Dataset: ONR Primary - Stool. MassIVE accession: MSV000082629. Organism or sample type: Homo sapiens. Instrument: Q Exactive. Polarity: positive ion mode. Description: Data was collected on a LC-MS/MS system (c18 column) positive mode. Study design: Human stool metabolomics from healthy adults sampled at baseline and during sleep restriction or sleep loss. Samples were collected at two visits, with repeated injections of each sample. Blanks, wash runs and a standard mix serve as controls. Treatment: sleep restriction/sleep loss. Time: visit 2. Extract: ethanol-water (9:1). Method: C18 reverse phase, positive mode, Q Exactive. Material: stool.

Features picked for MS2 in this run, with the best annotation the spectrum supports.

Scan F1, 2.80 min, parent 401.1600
m/z 123.0440(0.16)(C7H7O2+) 159.0806(0.29)(C11H11O+) 167.0702(0.75)(C9H11O3+) 183.0657(0.62)(C9H11O4+) 187.0758(0.32)(C12H11O2+) 217.0866(0.71)(C13H13O3+ loss of C9H12O4) 218.0932(0.55)(C13H14O3+•) 219.1013(1.00)(C13H15O3+ loss of C9H10O4) 231.1019(0.73)(C14H15O3+ loss of C8H10O4) 291.1017(0.14)(C19H15O3+ loss of C3H10O4) 307.0954(0.14)(C19H15O4+ loss of C3H10O3) 337.1077(0.16)(C20H17O5+ loss of C2H8O2) 369.1334(0.44)(C21H21O6+ loss of CH4O) 401.1605(0.67)(precursor)
Interpretation: The ion is C22H25O7+. (p = 1.00).
Structure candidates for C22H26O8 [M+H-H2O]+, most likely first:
0.07 COc1cc2c(c(OC)c1O)C1c3c(cc(OC)c(O)c3OC)OCC(C2)C1CO
0.05 syringaresinol, COc1cc(C2OCC3C(c4cc(OC)c(O)c(OC)c4)OCC23)cc(OC)c1O
0.88 none of these

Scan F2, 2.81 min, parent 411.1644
m/z 69.0337(0.05)(C4H5O+) 85.0285(0.32)(C4H5O2+) 95.0855(0.04)(C7H11+) 97.0285(0.07)(C5H5O2+) 145.0647(0.07)(C10H9O+) 159.0806(0.08)(C11H11O+) 173.0966(0.07)(C12H13O+) 187.0756(0.07)(C12H11O2+) 201.0909(0.23)(C13H13O2+) 217.0853(0.04)(C13H13O3+ loss of C7H14O6) 219.1019(0.05)(C13H15O3+ loss of C7H12O6) 233.1173(0.44)(C14H17O3+ loss of C6H10O6) 249.1119(1.00)(C14H17O4+ loss of C6H10O5) 250.1157(0.04)
Interpretation: The ion is C20H27O9+. (p = 0.95)

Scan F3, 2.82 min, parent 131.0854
m/z 71.9296(0.05) 72.9374(0.14) 89.9399(0.04) 90.9476(0.06) 91.0542(0.31)(C7H7+ loss of C3H4) 103.0543(0.62)(C8H7+ loss of C2H4) 104.0573(0.03) 107.9502(0.07) 113.9637(0.07) 116.0620(0.07)(C9H8+•) 125.9609(0.08) 129.0701(0.08) 131.0856(1.00)(precursor)
Interpretation: The ion is C10H11+. (p = 0.94)

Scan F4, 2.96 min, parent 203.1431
m/z 119.0856(0.51)(C9H11+ loss of C5H8O) 133.0648(0.05)(C9H9O+ loss of C5H10) 145.1013(0.07)(C11H13+ loss of C3H6O) 157.1014(0.09)(C12H13+ loss of C2H6O) 159.1170(1.00)(C12H15+ loss of C2H4O) 160.1204(0.06) 185.1325(0.08)(C14H17+ loss of H2O) 203.1430(0.36)(precursor)
Interpretation: The ion is C14H19O+. (p = 0.99)

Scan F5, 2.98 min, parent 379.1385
m/z 121.0651(0.10)(C8H9O+) 167.0705(0.16)(C9H11O3+) 179.0703(0.28)(C10H11O3+) 181.0496(0.89)(C9H9O4+ loss of C10H14O4) 181.0859(0.12)(C10H13O3+ loss of C9H10O5) 207.0654(1.00)(C11H11O4+ loss of C8H12O4) 208.0683(0.07) 241.0860(0.08)(C15H13O3+ loss of C4H10O5) 301.1065(0.07)(C17H17O5+ loss of C2H6O3) 333.1348(0.11)
Interpretation: Ion C19H23O8+, likely [M+H]+ of C19H22O8; structure open. (p = 0.96).
Structure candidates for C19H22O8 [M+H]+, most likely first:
0.16 COc1cc(C(=O)C(CO)c2cc(OC)c(O)c(OC)c2)cc(OC)c1O
0.07 COc1cc(C(=O)C(CO)Oc2c(OC)cccc2OC)cc(OC)c1O
0.77 none of these

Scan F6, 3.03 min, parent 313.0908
m/z 69.0338(0.11)(C4H5O+) 81.0336(0.11)(C5H5O+) 85.0286(0.06)(C4H5O2+) 97.0286(0.10)(C5H5O2+) 125.0600(0.06)(C7H9O2+ loss of C7H8O6) 137.0597(0.08)(C8H9O2+ loss of C6H8O6) 140.0466(0.05) 149.0599(0.09)(C9H9O2+ loss of C5H8O6) 151.0391(1.00)(C8H7O3+ loss of C6H10O5) 151.0751(0.13)(C9H11O2+ loss of C5H6O6) 169.0498(0.06)(C8H9O4+ loss of C6H8O4) 181.0494(0.51)(C9H9O4+ loss of C5H8O4) 189.0909(0.10)(C12H13O2+ loss of C2H4O6) 295.0795(0.08)
Interpretation: The ion is C14H17O8+. (p = 0.98)

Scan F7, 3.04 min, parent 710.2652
m/z 137.0600(0.14)(C8H9O2+) 167.0702(0.19)(C9H11O3+) 181.0496(1.00)(C9H9O4+) 199.0603(0.09)(C9H11O5+) 325.0911(0.05)(C15H17O8+) 343.1021(0.07)(C15H19O9+)
Interpretation: Ion C33H44NO16+, likely [M+NH4]+ of C33H40O16; structure open. Class: Tannins. (p = 0.99)

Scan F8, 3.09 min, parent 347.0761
m/z 99.0442(0.05)(C5H7O2+) 135.0800(0.03)(C9H11O+) 137.0594(0.11)(C8H9O2+) 147.0439(0.05)(C9H7O2+) 167.0707(0.06)(C9H11O3+ loss of C8H4O5) 175.0750(0.07)(C11H11O2+ loss of C6H4O6) 181.0858(0.05) 204.0631(0.05) 301.1172(0.09) 314.0416(0.15)(C16H10O7+•) 317.0293(0.75)(C15H9O8+ loss of C2H6) 332.0528(0.30)(C16H12O8+•) 347.0763(1.00)(precursor)
Interpretation: The ion is C17H15O8+. Class: Flavonoids. (p = 1.00)

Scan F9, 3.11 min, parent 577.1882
m/z 167.0313(0.04)(C6H8NaO4+) 189.0520(0.21)(C9H10NaO3+) 219.0629(0.22)(C10H12NaO4+) 220.0347(0.06) 234.0863(1.00)(C11H15NaO4+•) 235.0939(0.33)(C11H16NaO4+) 243.0836(0.15)(C9H16NaO6+) 259.0470(0.05) 365.0854(0.20) 445.1830(0.05)(C22H30NaO8+ loss of C4H4O5)
Interpretation: Ion C26H34NaO13+, likely [M+Na]+ of C26H34O13; structure open. Class: Tannins. (p = 0.96).
Structure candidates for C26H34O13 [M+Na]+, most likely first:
0.20 COc1cc(C(=O)OCC2OC(Oc3c(OC)cc(CCCO)cc3OC)C(O)C(O)C2O)cc(OC)c1O (in silico)
0.80 none of these

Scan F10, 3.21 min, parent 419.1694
m/z 81.0335(0.11)(C5H5O+) 107.0490(0.11)(C7H7O+) 145.0645(0.23)(C10H9O+) 159.0803(0.11)(C11H11O+) 167.0702(0.51)(C9H11O3+) 173.0597(0.97)(C11H9O2+) 187.0752(0.14)(C12H11O2+) 190.0627(0.24)(C11H10O3+•) 203.0700(0.13)(C12H11O3+) 205.0860(1.00)(C12H13O3+) 217.0858(0.57)(C13H13O3+) 219.1016(0.16)(C13H15O3+) 231.1013(0.14)(C14H15O3+ loss of C8H12O5) 235.0970(0.17)(C13H15O4+ loss of C9H12O4)
Interpretation: [M+H]+ of C22H26O8: syringaresinol, COc1cc(C2OCC3C(c4cc(OC)c(O)c(OC)c4)OCC23)cc(OC)c1O, or an isomer much like it. (p = 0.92).
Structure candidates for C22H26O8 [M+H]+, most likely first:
0.48 syringaresinol, COc1cc(C2OCC3C(c4cc(OC)c(O)c(OC)c4)OCC23)cc(OC)c1O
0.04 COc1cc(O)cc(OC)c1C1OCC2C(c3c(OC)cc(O)cc3OC)OCC12
0.48 none of these

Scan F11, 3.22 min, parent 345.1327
m/z 137.0597(0.24)(C8H9O2+) 161.0961(0.16)(C11H13O+ loss of C8H8O5) 177.0908(0.22)(C11H13O2+ loss of C8H8O4) 181.0497(0.39)(C9H9O4+ loss of C10H12O2) 182.0526(0.41) 211.0751(0.20)(C14H11O2+ loss of C5H10O4) 239.0705(0.44)(C15H11O3+ loss of C4H10O3) 239.1056(0.17) 285.1133(0.26) 299.0913(0.33)(C17H15O5+ loss of C2H6O) 299.1256(0.14) 313.1065(1.00)(C18H17O5+ loss of CH4O) 327.1224(0.15)(C19H19O5+ loss of H2O) 345.1323(0.82)(precursor)
Interpretation: Ion C19H21O6+, likely [M+H]+ of C19H20O6; structure open. (p = 0.92)

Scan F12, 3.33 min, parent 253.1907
m/z 71.0494(0.03)(C4H7O+ loss of C10H18N2O) 99.0440(0.05)(C5H7O2+ loss of C9H18N2) 125.0596(0.02)(C7H9O2+ loss of C7H16N2) 135.0804(0.03)(C9H11O+ loss of C5H14N2O) 193.1218(0.03)(C12H17O2+ loss of C2H8N2) 207.1857(0.10)(C13H23N2+ loss of CH2O2) 211.0749(0.03) 235.1323(0.03) 235.1805(0.44)(C14H23N2O+ loss of H2O) 253.1909(1.00)(precursor)
Interpretation: The ion is C14H25N2O2+. (p = 0.96)

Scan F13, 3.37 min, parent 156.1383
m/z 55.0547(0.05)(C4H7+ loss of C5H11NO) 57.0703(0.17)(C4H9+ loss of C5H9NO) 67.0545(0.05)(C5H7+ loss of C4H11NO) 71.0495(0.08)(C4H7O+ loss of C5H11N) 72.0810(1.00)(C4H10N+ loss of C5H8O) 95.0491(0.15) 95.0855(0.05)(C7H11+ loss of C2H7NO) 97.0648(0.10)(C6H9O+ loss of C3H9N) 99.0440(0.06) 111.0803(0.05)(C7H11O+ loss of C2H7N) 123.0437(0.08) 129.0697(0.05) 140.0468(0.15) 142.0775(0.10)
Interpretation: The ion is C9H18NO+. (p = 0.99)

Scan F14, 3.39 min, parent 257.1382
m/z 57.0340(0.12)(C3H5O+) 67.0545(0.21)(C5H7+ loss of C8H14O5) 69.0339(0.08)(C4H5O+ loss of C9H16O4) 91.0544(0.14)(C7H7+ loss of C6H14O5) 93.0701(0.21)(C7H9+ loss of C6H12O5) 95.0491(0.07)(C6H7O+ loss of C7H14O4) 95.0855(0.74)(C7H11+ loss of C6H10O5) 107.0492(0.12)(C7H7O+ loss of C6H14O4) 109.1011(0.44)(C8H13+ loss of C5H8O5) 119.0855(0.46)(C9H11+ loss of C4H10O5) 137.0960(1.00)(C9H13O+ loss of C4H8O4) 155.1066(0.10)(C9H15O2+ loss of C4H6O3) 165.0911(0.15)(C10H13O2+ loss of C3H8O3) 257.1379(0.19)(precursor)
Interpretation: The ion is C13H21O5+. (p = 0.90)

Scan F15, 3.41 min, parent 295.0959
m/z 125.0595(0.05)(C7H9O2+ loss of C11H6O2) 163.0751(0.04)(C10H11O2+ loss of C8H4O2) 197.0121(0.07) 211.0758(0.05)(C14H11O2+ loss of C4H4O2) 219.0805(0.05)(C16H11O+ loss of C2H4O3) 221.0963(0.14)(C16H13O+ loss of C2H2O3) 225.0908(0.10)(C15H13O2+ loss of C3H2O2) 237.0909(0.30)(C16H13O2+ loss of C2H2O2) 249.0909(0.25)(C17H13O2+ loss of CH2O2) 267.0594(0.05) 267.1012(0.55)(C17H15O3+ loss of CO) 268.1053(0.06) 277.0855(0.07)(C18H13O3+ loss of H2O) 295.0962(1.00)(precursor)
Interpretation: The ion is C18H15O4+. (p = 1.00)

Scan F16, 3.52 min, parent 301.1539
m/z 124.0757(0.10)(C7H10NO+ loss of C10H11NO2) 135.0680(0.06) 148.0756(1.00)(C9H10NO+ loss of C8H11NO2) 149.0815(0.06) 273.1591(0.11)(C16H21N2O2+ loss of CO) 301.1540(0.12)(precursor)
Interpretation: The ion is C17H21N2O3+. (p = 1.00)

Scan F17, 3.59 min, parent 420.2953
m/z 60.0448(1.00)(C2H6NO+) 99.0805(0.05)(C6H11O+) 109.1012(0.05)(C8H13+) 142.1226(0.11)(C8H16NO+) 160.1333(0.13)(C8H18NO2+) 173.1170(0.06)(C9H17O3+) 193.1221(0.06)(C12H17O2+) 196.1331(0.05)(C11H18NO2+) 229.1433(0.28)(C12H21O4+ loss of C9H21NO3) 285.1692(0.08) 420.2950(0.16)(precursor)
Interpretation: Formula only (level 4): C21H41NO7, [M+H]+.

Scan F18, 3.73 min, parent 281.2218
m/z 81.0699(0.04)(C6H9+) 93.0700(0.03)(C7H9+ loss of C9H20N2O2) 107.0492(0.19)(C7H7O+ loss of C9H22N2O) 107.0854(0.04)(C8H11+ loss of C8H18N2O2) 109.0648(0.02)(C7H9O+ loss of C9H20N2O) 133.0647(0.16)(C9H9O+ loss of C7H20N2O) 137.0960(0.04)(C9H13O+ loss of C7H16N2O) 147.0804(0.09)(C10H11O+ loss of C6H18N2O) 161.0962(0.04) 187.1114(0.07) 259.0848(0.06) 263.1643(0.04) 263.2113(0.29)(C16H27N2O+ loss of H2O) 281.2218(1.00)(precursor)
Interpretation: Ion C16H29N2O2+, likely [M+H]+ of C16H28N2O2; structure open. (p = 0.77)

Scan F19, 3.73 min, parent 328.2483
m/z 67.0546(0.42)(C5H7+) 71.0857(0.49)(C5H11+) 81.0699(0.39)(C6H9+) 93.0700(0.25)(C7H9+) 97.1012(0.16)(C7H13+) 99.0804(0.55)(C6H11O+) 107.0853(0.31)(C8H11+) 125.0961(0.31)(C8H13O+) 137.0598(0.51)(C8H9O2+ loss of C10H25NO2) 142.1228(1.00)(C8H16NO+ loss of C10H18O3) 196.1328(0.77)(C11H18NO2+ loss of C7H16O2) 214.1438(0.42)(C11H20NO3+ loss of C7H14O) 310.2370(0.16)(C18H32NO3+ loss of H2O) 328.2485(0.44)(precursor)
Interpretation: The ion is C18H34NO4+. (p = 0.99)

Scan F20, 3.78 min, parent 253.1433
m/z 67.0547(0.19)(C5H7+ loss of C9H14O4) 81.0700(0.31)(C6H9+ loss of C8H12O4) 91.0542(0.21)(C7H7+ loss of C7H14O4) 93.0701(0.19)(C7H9+ loss of C7H12O4) 99.0437(0.18)(C5H7O2+ loss of C9H14O2) 105.0697(0.26)(C8H9+ loss of C6H12O4) 107.0855(0.39)(C8H11+ loss of C6H10O4) 109.0648(0.21)(C7H9O+ loss of C7H12O3) 109.1011(0.46)(C8H13+ loss of C6H8O4) 133.1010(0.65)(C10H13+ loss of C4H8O4) 151.1116(0.27)(C10H15O+ loss of C4H6O3) 211.0759(0.30) 235.1322(0.15) 253.1423(1.00)(precursor)
Interpretation: Level 3: related to the [M+H]+ ion of Jasmonic acid, CCC=CCC1C(=O)CCC1CC(=O)O, with +C2H2O (+42.0106 Da). (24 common, 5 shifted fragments) Likely C14H20O4, observed as [M+H]+. The scaffold is a hypothesis.

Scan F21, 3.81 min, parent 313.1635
m/z 55.0547(0.20)(C4H7+) 79.0543(0.21)(C6H7+) 81.0700(0.27)(C6H9+) 83.0857(0.21)(C6H11+) 97.0648(0.63)(C6H9O+) 97.1011(0.73)(C7H13+) 107.0855(0.28)(C8H11+) 125.0596(1.00)(C7H9O2+ loss of C9H16O4) 125.0961(0.83)(C8H13O+ loss of C8H12O5) 151.0391(0.30)(C8H7O3+ loss of C8H18O3) 169.0855(0.31)(C9H13O3+ loss of C7H12O3) 189.1120(0.81)(C9H17O4+ loss of C7H8O2) 295.1530(0.38)(C16H23O5+ loss of H2O) 313.1629(0.31)(precursor)
Interpretation: The ion is C16H25O6+. (p = 0.98)

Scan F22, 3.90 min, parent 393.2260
m/z 95.0491(0.14)(C6H7O+) 99.0439(0.26)(C5H7O2+) 107.0853(0.23)(C8H11+) 109.0648(0.17)(C7H9O+) 121.1010(0.13)(C9H13+) 123.0803(0.15)(C8H11O+) 125.0961(0.32)(C8H13O+) 127.1117(0.17)(C8H15O+) 135.0806(0.15)(C9H11O+) 149.0963(0.21)(C10H13O+) 163.1119(0.16)(C11H15O+) 167.1067(0.14)(C10H15O2+) 375.2162(0.17)(C22H31O5+ loss of H2O) 393.2287(1.00)(precursor)
Interpretation: The ion is best explained as C22H33O6+.

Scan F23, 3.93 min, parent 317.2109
m/z 105.0698(0.23)(C8H9+) 107.0491(1.00)(C7H7O+) 107.0856(0.37)(C8H11+) 119.0858(0.20)(C9H11+ loss of C11H18O3) 131.0852(0.24)(C10H11+ loss of C10H18O3) 133.1015(0.21)(C10H13+ loss of C10H16O3) 135.0803(0.26)(C9H11O+ loss of C11H18O2) 147.0805(0.23)(C10H11O+ loss of C10H18O2) 149.0962(0.30)(C10H13O+ loss of C10H16O2) 161.0964(0.14)(C11H13O+ loss of C9H16O2) 165.0540(0.24)(C9H9O3+ loss of C11H20) 173.0962(0.23)(C12H13O+ loss of C8H16O2) 189.1272(0.43)(C13H17O+ loss of C7H12O2) 317.2101(0.48)(precursor)
Interpretation: Ion C20H29O3+, likely [M+H]+ of C20H28O3; structure open. (p = 0.84)

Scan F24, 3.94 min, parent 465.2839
m/z 85.0649(0.97)(C5H9O+) 99.0803(0.40)(C6H11O+) 107.0854(0.37)(C8H11+) 109.0647(0.32)(C7H9O+) 111.0805(1.00)(C7H11O+) 119.0857(0.39)(C9H11+) 121.1013(0.31)(C9H13+) 133.1012(0.32)(C10H13+) 147.1167(0.30)(C11H15+) 159.1171(0.30)(C12H15+) 173.1324(0.31)(C13H17+) 189.1272(0.29)(C13H17O+) 389.2321(0.38)(C23H33O5+ loss of C3H8O2) 411.2534(0.30)(C26H35O4+ loss of 3 H2O)
Interpretation: The ion is C26H41O7+. (p = 0.99)

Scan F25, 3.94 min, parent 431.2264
m/z 55.0548(0.18)(C4H7+) 81.0700(0.48)(C6H9+) 83.0855(0.32)(C6H11+) 95.0855(0.55)(C7H11+) 97.1012(0.86)(C7H13+) 105.0699(0.19)(C8H9+) 107.0855(0.34)(C8H11+) 123.0803(1.00)(C8H11O+) 125.0960(0.98)(C8H13O+) 151.0753(0.69)(C9H11O2+) 189.1121(0.70)(C9H17O4+) 227.1275(0.35)(C12H19O4+) 245.1385(0.27)(C12H21O5+ loss of C9H14O4) 287.1482(0.30)(C14H23O6+ loss of C7H12O3)
Interpretation: The ion is C21H35O9+. (p = 0.97)

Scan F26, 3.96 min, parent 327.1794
m/z 93.0699(0.15)(C7H9+) 111.0807(0.18)(C7H11O+) 119.0856(0.16)(C9H11+) 121.1012(0.18)(C9H13+) 123.0803(0.42)(C8H11O+) 125.0960(0.16)(C8H13O+) 137.0962(0.15)(C9H13O+ loss of C8H14O5) 139.0751(0.22)(C8H11O2+ loss of C9H16O4) 153.0904(0.18)(C9H13O2+ loss of C8H14O4) 165.0916(0.21)(C10H13O2+ loss of C7H14O4) 167.1067(0.18)(C10H15O2+ loss of C7H12O4) 183.1016(1.00)(C10H15O3+ loss of C7H12O3) 273.1480(0.35)(C17H21O3+ loss of 3 H2O) 327.1804(0.15)(precursor)
Interpretation: The ion is C17H27O6+. (p = 0.95)

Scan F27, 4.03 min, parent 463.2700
m/z 59.0496(0.20)(C3H7O+) 71.0494(0.36)(C4H7O+) 95.0855(0.20)(C7H11+) 99.0440(1.00)(C5H7O2+) 107.0855(0.20)(C8H11+) 133.1010(0.17)(C10H13+) 139.0754(0.32)(C8H11O2+) 145.1012(0.15)(C11H13+) 157.1005(0.19)(C12H13+) 159.1165(0.19)(C12H15+) 171.1168(0.20)(C13H15+) 173.0960(0.16)(C12H13O+) 173.1316(0.14)(C13H17+) 463.2721(0.15)(precursor)
Interpretation: The ion is C26H39O7+. (p = 1.00)

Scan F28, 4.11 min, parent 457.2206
m/z 67.0546(0.14)(C5H7+) 81.0336(0.12)(C5H5O+) 93.0699(0.07)(C7H9+) 95.0491(1.00)(C6H7O+) 97.1011(0.08)(C7H13+) 107.0854(0.12)(C8H11+) 109.0646(0.07)(C7H9O+) 121.1009(0.11)(C9H13+) 125.0961(0.11)(C8H13O+) 131.0853(0.08)(C10H11+) 149.0959(0.13)(C10H13O+) 159.0807(0.09)(C11H11O+) 439.2115(0.06)(C26H31O6+ loss of H2O) 457.2246(0.21)(precursor)
Interpretation: The ion is C26H33O7+. (p = 1.00)

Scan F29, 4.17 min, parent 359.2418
m/z 55.0547(0.62)(C4H7+) 67.0545(0.17)(C5H7+) 69.0702(0.18)(C5H9+) 79.0544(0.44)(C6H7+) 81.0700(0.21)(C6H9+) 83.0491(0.08)(C5H7O+) 83.0856(0.39)(C6H11+) 97.1011(1.00)(C7H13+) 107.0854(0.41)(C8H11+) 125.0960(0.89)(C8H13O+) 143.1066(0.20)(C8H15O2+) 199.1326(0.11)(C11H19O3+ loss of C8H16O3) 217.1428(0.08)(C11H21O4+ loss of C8H14O2) 359.2441(0.23)(precursor)
Interpretation: Formula only (level 4): C19H34O6, [M+H]+.

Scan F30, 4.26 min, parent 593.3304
m/z 95.0494(0.07)(C6H7O+) 109.0649(0.07)(C7H9O+) 121.1015(0.06)(C9H13+) 125.0959(0.10)(C8H13O+) 153.0910(0.06)(C9H13O2+) 180.1013(0.07)(C10H14NO2+) 301.1534(0.23) 343.1660(0.49)(C19H23N2O4+) 344.1719(1.00)(C19H24N2O4+•) 345.1781(0.09) 467.2384(0.07) 468.2435(0.43) 469.2567(0.06) 593.3314(0.75)(precursor)
Interpretation: Ion C33H45N4O6+, likely [M+H]+ of C33H44N4O6; structure open. Class: Tetrapyrroles and derivatives. (p = 0.96).
Structure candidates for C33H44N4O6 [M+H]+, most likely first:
0.30 Urobilinogen, CCC1=C(C)C(Cc2[nH]c(Cc3[nH]c(CC4NC(=O)C(C)=C4CC)c(C)c3CCC(=O)O)c(CCC(=O)O)c2C)NC1=O
0.05 CCC=C(C)C(Cc1[nH]c(C=C2N=C(CC3NC(=O)C(C)=C3CC)C(C)=C2CCC(=O)O)c(CCC(=O)O)c1C)NC=O
0.65 none of these

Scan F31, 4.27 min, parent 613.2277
m/z 131.0489(0.13)(C9H7O+) 137.0597(0.21)(C8H9O2+) 151.0389(0.36)(C8H7O3+) 163.0746(0.13)(C10H11O2+) 167.0703(0.81)(C9H11O3+) 173.0593(0.14)(C11H9O2+) 180.1017(0.70) 181.0496(0.81)(C9H9O4+) 181.1050(0.24) 184.0730(0.13)(C9H12O4+•) 191.0700(1.00)(C11H11O3+) 263.0913(0.19)(C14H15O5+) 387.1451(0.15)(C21H23O7+) 417.1537(0.13)(C22H25O8+ loss of C10H12O4)
Interpretation: Ion C32H37O12+, likely [M+H]+ of C32H36O12; structure open. Class: Furanoid lignans. (p = 0.83)

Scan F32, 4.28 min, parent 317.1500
m/z 95.0491(0.10)(C6H7O+) 95.0854(0.06)(C7H11+) 121.0648(0.10)(C8H9O+ loss of C9H12N2O3) 123.0804(0.06)(C8H11O+ loss of C9H10N2O3) 133.1011(0.10)(C10H13+ loss of C7H8N2O4) 135.0806(0.06)(C9H11O+ loss of C8H10N2O3) 145.1017(0.05)(C11H13+ loss of C6H8N2O4) 229.1335(1.00)(C14H17N2O+ loss of C3H4O3) 255.1485(0.12)(C16H19N2O+ loss of CH2O3) 257.1286(0.47)(C15H17N2O2+ loss of C2H4O2) 257.1534(0.06) 271.1445(0.41)(C16H19N2O2+ loss of CH2O2) 289.1540(0.61)(C16H21N2O3+ loss of CO) 299.1365(0.28)
Interpretation: The ion is C17H21N2O4+. (p = 0.99)

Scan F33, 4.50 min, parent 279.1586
m/z 67.0545(0.49)(C5H7+) 81.0699(0.55)(C6H9+ loss of C10H14O4) 93.0699(0.46)(C7H9+ loss of C9H14O4) 95.0855(0.53)(C7H11+ loss of C9H12O4) 107.0857(0.42)(C8H11+ loss of C8H12O4) 109.0648(0.55)(C7H9O+ loss of C9H14O3) 124.0867(0.53) 151.1121(0.39)(C10H15O+ loss of C6H8O3) 156.0112(0.43) 204.0437(0.97) 219.1380(0.54)(C14H19O2+ loss of C2H4O2) 237.1488(0.76)(C14H21O3+ loss of C2H2O) 261.1483(1.00)(C16H21O3+ loss of H2O) 279.1583(0.87)(precursor)
Interpretation: The ion is C16H23O4+. (p = 0.98)
